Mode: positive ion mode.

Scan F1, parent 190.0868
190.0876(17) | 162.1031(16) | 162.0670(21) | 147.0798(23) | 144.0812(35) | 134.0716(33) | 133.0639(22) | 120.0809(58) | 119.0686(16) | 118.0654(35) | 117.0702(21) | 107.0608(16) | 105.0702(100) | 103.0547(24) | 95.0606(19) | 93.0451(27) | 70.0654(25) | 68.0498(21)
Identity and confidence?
The ion is C11H12NO2+. CE 60.
Peaks: 190.0876 C11H12NO2+ precursor | 162.0670 C10H10O2+• | 144.0812 C10H10N+ loss of CH2O2 | 120.0809 C8H10N+ loss of C3H2O2 | 118.0654 C8H8N+ loss of C3H4O2 | 117.0702 C9H9+ loss of C2H3NO2 | 105.0702 C8H9+ loss of C3H3NO2 | 103.0547 C8H7+ loss of C3H5NO2 | 70.0654 C4H8N+ | 68.0498 C4H6N+

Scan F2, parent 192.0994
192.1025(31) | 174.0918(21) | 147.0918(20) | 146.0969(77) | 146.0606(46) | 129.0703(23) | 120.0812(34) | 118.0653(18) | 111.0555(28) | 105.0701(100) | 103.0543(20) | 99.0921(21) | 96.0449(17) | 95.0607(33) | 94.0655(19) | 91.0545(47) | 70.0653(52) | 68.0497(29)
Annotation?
The ion is C11H14NO2+. CE 60.
Peaks: 192.1025 C11H14NO2+ precursor | 174.0918 C11H12NO+ loss of H2O | 146.0969 C10H12N+ loss of CH2O2 | 146.0606 C9H8NO+ loss of C2H6O | 129.0703 C10H9+ loss of CH5NO2 | 120.0812 C8H10N+ loss of C3H4O2 | 118.0653 C8H8N+ loss of C3H6O2 | 105.0701 C8H9+ loss of C3H5NO2 | 103.0543 C8H7+ loss of C3H7NO2 | 96.0449 C5H6NO+ loss of C6H8O | 94.0655 C6H8N+ loss of C5H6O2 | 91.0545 C7H7+ | 70.0653 C4H8N+ | 68.0497 C4H6N+

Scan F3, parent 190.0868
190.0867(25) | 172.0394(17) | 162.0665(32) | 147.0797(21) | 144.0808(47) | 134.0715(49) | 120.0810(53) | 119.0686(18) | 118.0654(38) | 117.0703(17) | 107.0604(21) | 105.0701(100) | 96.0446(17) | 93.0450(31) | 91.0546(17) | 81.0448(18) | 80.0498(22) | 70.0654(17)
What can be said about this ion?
The ion is C11H12NO2+. CE 60.
Peaks: 190.0867 C11H12NO2+ precursor | 144.0808 C10H10N+ loss of CH2O2 | 120.0810 C8H10N+ loss of C3H2O2 | 118.0654 C8H8N+ loss of C3H4O2 | 117.0703 C9H9+ loss of C2H3NO2 | 105.0701 C8H9+ loss of C3H3NO2 | 96.0446 C5H6NO+ loss of C6H6O | 91.0546 C7H7+ loss of C4H5NO2 | 80.0498 C5H6N+ | 70.0654 C4H8N+

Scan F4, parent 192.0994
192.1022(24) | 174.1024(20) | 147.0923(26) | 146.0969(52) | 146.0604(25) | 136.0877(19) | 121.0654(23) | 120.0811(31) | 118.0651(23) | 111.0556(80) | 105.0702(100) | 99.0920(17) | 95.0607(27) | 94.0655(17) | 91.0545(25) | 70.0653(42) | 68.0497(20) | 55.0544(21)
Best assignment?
The ion is C11H14NO2+. CE 60.
Peaks: 192.1022 C11H14NO2+ precursor | 146.0969 C10H12N+ loss of CH2O2 | 146.0604 C9H8NO+ loss of C2H6O | 136.0877 C9H12O+• | 121.0654 C8H9O+ loss of C3H5NO | 120.0811 C8H10N+ loss of C3H4O2 | 118.0651 C8H8N+ loss of C3H6O2 | 105.0702 C8H9+ loss of C3H5NO2 | 94.0655 C6H8N+ loss of C5H6O2 | 91.0545 C7H7+ | 70.0653 C4H8N+ | 68.0497 C4H6N+ | 55.0544 C4H7+

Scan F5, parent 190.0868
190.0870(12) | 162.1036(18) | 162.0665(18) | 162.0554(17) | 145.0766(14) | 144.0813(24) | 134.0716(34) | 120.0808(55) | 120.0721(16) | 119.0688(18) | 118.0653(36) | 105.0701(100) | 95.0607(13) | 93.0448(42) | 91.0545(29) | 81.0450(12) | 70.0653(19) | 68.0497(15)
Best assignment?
The ion is C11H12NO2+. CE 60.
Peaks: 190.0870 C11H12NO2+ precursor | 162.0554 C9H8NO2+ loss of C2H4 | 144.0813 C10H10N+ loss of CH2O2 | 120.0808 C8H10N+ loss of C3H2O2 | 118.0653 C8H8N+ loss of C3H4O2 | 105.0701 C8H9+ loss of C3H3NO2 | 91.0545 C7H7+ loss of C4H5NO2 | 70.0653 C4H8N+ | 68.0497 C4H6N+

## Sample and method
Source: Bacteroides uniformis
Mass spectrometer: Thermo Orbitrap Exploris 480
Preparation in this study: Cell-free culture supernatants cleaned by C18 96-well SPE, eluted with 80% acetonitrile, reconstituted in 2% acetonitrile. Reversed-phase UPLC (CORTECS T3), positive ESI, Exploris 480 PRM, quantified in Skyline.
Medium: tryptic soy broth
Material: culture supernatant
Strain: strain H3
Sample: sample source: Human gut bacteria; condition: MECFS
Dataset: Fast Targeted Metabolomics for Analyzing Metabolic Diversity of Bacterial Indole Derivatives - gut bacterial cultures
